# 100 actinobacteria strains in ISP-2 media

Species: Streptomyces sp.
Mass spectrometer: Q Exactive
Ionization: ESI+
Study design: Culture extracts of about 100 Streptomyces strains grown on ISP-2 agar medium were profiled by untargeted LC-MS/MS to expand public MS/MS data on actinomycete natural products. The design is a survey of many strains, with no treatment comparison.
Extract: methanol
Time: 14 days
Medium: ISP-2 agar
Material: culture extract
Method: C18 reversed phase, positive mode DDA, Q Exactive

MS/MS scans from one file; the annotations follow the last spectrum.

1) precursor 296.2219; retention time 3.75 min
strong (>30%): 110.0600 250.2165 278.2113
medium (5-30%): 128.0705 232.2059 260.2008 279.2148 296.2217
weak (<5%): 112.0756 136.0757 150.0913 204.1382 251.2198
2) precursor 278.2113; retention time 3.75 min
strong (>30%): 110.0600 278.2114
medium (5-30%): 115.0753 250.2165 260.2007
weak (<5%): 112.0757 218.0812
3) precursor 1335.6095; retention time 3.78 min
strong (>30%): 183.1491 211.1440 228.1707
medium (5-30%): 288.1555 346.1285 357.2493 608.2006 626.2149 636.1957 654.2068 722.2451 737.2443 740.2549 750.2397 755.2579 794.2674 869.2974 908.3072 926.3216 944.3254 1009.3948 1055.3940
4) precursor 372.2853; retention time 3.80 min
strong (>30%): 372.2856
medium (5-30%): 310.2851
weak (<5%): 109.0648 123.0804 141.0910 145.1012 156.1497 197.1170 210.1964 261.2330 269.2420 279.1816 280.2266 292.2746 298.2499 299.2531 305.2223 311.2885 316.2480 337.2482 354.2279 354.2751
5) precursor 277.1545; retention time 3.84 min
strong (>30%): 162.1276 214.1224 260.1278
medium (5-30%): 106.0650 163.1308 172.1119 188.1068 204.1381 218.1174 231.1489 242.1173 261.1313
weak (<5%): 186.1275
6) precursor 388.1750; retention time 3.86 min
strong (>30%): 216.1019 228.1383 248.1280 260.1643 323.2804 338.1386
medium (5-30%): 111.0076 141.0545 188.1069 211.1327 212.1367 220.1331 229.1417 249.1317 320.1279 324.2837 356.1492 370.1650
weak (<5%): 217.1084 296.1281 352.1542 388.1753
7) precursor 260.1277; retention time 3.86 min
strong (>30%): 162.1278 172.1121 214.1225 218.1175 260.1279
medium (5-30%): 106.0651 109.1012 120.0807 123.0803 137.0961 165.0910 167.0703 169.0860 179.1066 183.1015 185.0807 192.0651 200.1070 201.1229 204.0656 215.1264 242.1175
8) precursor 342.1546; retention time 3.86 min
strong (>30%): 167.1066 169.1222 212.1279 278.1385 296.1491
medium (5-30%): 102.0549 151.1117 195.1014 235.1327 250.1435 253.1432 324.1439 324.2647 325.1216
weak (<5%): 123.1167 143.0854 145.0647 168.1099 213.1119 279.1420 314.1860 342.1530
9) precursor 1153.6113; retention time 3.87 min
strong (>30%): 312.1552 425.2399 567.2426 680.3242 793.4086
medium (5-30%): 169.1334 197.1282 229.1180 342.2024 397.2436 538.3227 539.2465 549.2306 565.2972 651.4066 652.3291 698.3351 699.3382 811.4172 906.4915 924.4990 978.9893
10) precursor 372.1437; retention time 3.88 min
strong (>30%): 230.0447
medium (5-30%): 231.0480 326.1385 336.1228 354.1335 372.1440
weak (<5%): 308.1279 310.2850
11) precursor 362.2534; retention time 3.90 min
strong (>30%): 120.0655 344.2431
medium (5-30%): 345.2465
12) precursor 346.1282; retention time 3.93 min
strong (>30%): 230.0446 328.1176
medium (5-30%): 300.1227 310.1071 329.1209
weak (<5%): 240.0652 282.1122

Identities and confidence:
1 (296.2219): Composition C17H30NO3+; not identified further.
Peak formulas, by exact mass: 296.2217: C17H30NO3+ (precursor); 278.2113: C17H28NO2+ loss of H2O; 260.2008: C17H26NO+ loss of 2 H2O; 250.2165: C16H28NO+ loss of CH2O2; 232.2059: C16H26N+ loss of CH2O2 + H2O; 128.0705: C6H10NO2+; 112.0756: C6H10NO+; 110.0600: C6H8NO+
2 (278.2113): Composition C17H28NO2+; not identified further. Co-elutes with 1, which gives this ion as a fragment: possibly formed in the source.
Peak formulas, by exact mass: 278.2114: C17H28NO2+ (precursor); 260.2007: C17H26NO+ loss of H2O; 250.2165: C16H28NO+ loss of CO; 115.0753: C6H11O2+; 112.0757: C6H10NO+; 110.0600: C6H8NO+
3 (1335.6095): Unassigned.
4 (372.2853): Ion C19H38N3O4+, likely [M+H]+ of C19H37N3O4; structure open.
Peak formulas, by exact mass: 372.2856: C19H38N3O4+ (precursor); 354.2751: C19H36N3O3+ loss of H2O; 316.2480: C17H34NO4+ loss of C2H4N2; 310.2851: C18H36N3O+ loss of CH2O3; 305.2223: C18H29N2O2+ loss of CH9NO2; 280.2266: C17H30NO2+ loss of C2H8N2O2; 210.1964: C12H24N3+; 197.1170: C11H17O3+; 156.1497: C8H18N3+; 141.0910: C8H13O2+; 109.0648: C7H9O+
5 (277.1545): Ion C15H21N2O3+, likely [M+H]+ of C15H20N2O3; structure open.
Peak formulas, by exact mass: 260.1278: C15H18NO3+ loss of NH3; 242.1173: C15H16NO2+ loss of H2O + NH3; 231.1489: C14H19N2O+ loss of CH2O2; 218.1174: C13H16NO2+ loss of C2H5NO; 214.1224: C14H16NO+ loss of CH5NO2; 204.1381: C13H18NO+ loss of C2H3NO2; 188.1068: C12H14NO+ loss of C3H7NO2; 172.1119: C12H14N+; 162.1276: C11H16N+; 106.0650: C7H8N+
6 (388.1750): Ion C21H26NO6+, likely [M+H]+ of C21H25NO6; structure open.
Peak formulas, by exact mass: 388.1753: C21H26NO6+ (precursor); 370.1650: C21H24NO5+ loss of H2O; 356.1492: C20H22NO5+ loss of CH4O; 352.1542: C21H22NO4+ loss of 2 H2O; 338.1386: C20H20NO4+ loss of CH6O2; 320.1279: C20H18NO3+ loss of CH8O3; 296.1281: C18H18NO3+ loss of C3H8O3; 260.1643: C16H22NO2+; 248.1280: C14H18NO3+; 228.1383: C15H18NO+; 220.1331: C13H18NO2+; 216.1019: C13H14NO2+; 211.1327: C12H19O3+; 188.1069: C12H14NO+; 141.0545: C7H9O3+; 111.0076: C5H3O3+
7 (260.1277): Composition C15H18NO3+; not identified further.
Peak formulas, by exact mass: 260.1279: C15H18NO3+ (precursor); 242.1175: C15H16NO2+ loss of H2O; 218.1175: C13H16NO2+ loss of C2H2O; 214.1225: C14H16NO+ loss of CH2O2; 204.0656: C11H10NO3+ loss of C4H8; 200.1070: C13H14NO+ loss of C2H4O2; 192.0651: C10H10NO3+ loss of C5H8; 183.1015: C10H15O3+ loss of C5H3N; 179.1066: C11H15O2+ loss of C4H3NO; 172.1121: C12H14N+ loss of C3H4O3; 169.0860: C9H13O3+ loss of C6H5N; 167.0703: C9H11O3+ loss of C6H7N; 165.0910: C10H13O2+ loss of C5H5NO; 162.1278: C11H16N+ loss of C4H2O3; 137.0961: C9H13O+; 123.0803: C8H11O+; 120.0807: C8H10N+; 109.1012: C8H13+; 106.0651: C7H8N+
8 (342.1546): Ion C16H24NO7+, likely [M+H]+ of C16H23NO7; structure open.
Peak formulas, by exact mass: 342.1530: C16H24NO7+ (precursor); 324.1439: C16H22NO6+ loss of H2O; 296.1491: C15H22NO5+ loss of CH2O2; 278.1385: C15H20NO4+ loss of CH2O2 + H2O; 253.1432: C14H21O4+ loss of C2H3NO3; 250.1435: C14H20NO3+ loss of C2H4O4; 235.1327: C14H19O3+; 213.1119: C11H17O4+; 212.1279: C11H18NO3+; 195.1014: C11H15O3+; 169.1222: C10H17O2+; 167.1066: C10H15O2+; 151.1117: C10H15O+; 145.0647: C10H9O+; 143.0854: C11H11+; 123.1167: C9H15+; 102.0549: C4H8NO2+
9 (1153.6113): No annotation.
10 (372.1437): Ion C20H22NO6+, likely [M+H]+ of C20H21NO6; structure open.
Structure candidates for C20H21NO6 [M+H]+, most likely first: Divergolide M, CCC(C=CC(=O)O)CCC(=O)c1c(O)c(C)cc2c1C(=O)C=C(N)C2=O, p=42%; CC(=CC(C)CCC(=O)O)C(=O)c1c(O)c(C)cc2c1C(=O)C=C(N)C2=O (in silico), p=9%; other, p=49%
Peak formulas, by exact mass: 372.1440: C20H22NO6+ (precursor); 354.1335: C20H20NO5+ loss of H2O; 336.1228: C20H18NO4+ loss of 2 H2O; 326.1385: C19H20NO4+ loss of CH2O2; 308.1279: C19H18NO3+ loss of CH2O2 + H2O; 230.0447: C12H8NO4+
11 (362.2534): Ion C18H36NO6+, likely [M+H]+ of C18H35NO6; structure open.
Peak formulas, by exact mass: 344.2431: C18H34NO5+ loss of H2O; 120.0655: C4H10NO3+
12 (346.1282): Ion C18H20NO6+, likely [M+H]+ of C18H19NO6; structure open.
Structure candidates for C18H19NO6 [M+H]+, most likely first: Cc1cc2c(c(C(=O)C(C)CC(C)C(=O)O)c1O)C(=O)C=C(N)C2=O (in silico), p=12%; other, p=88%
Peak formulas, by exact mass: 328.1176: C18H18NO5+ loss of H2O; 310.1071: C18H16NO4+ loss of 2 H2O; 300.1227: C17H18NO4+ loss of CH2O2; 230.0446: C12H8NO4+
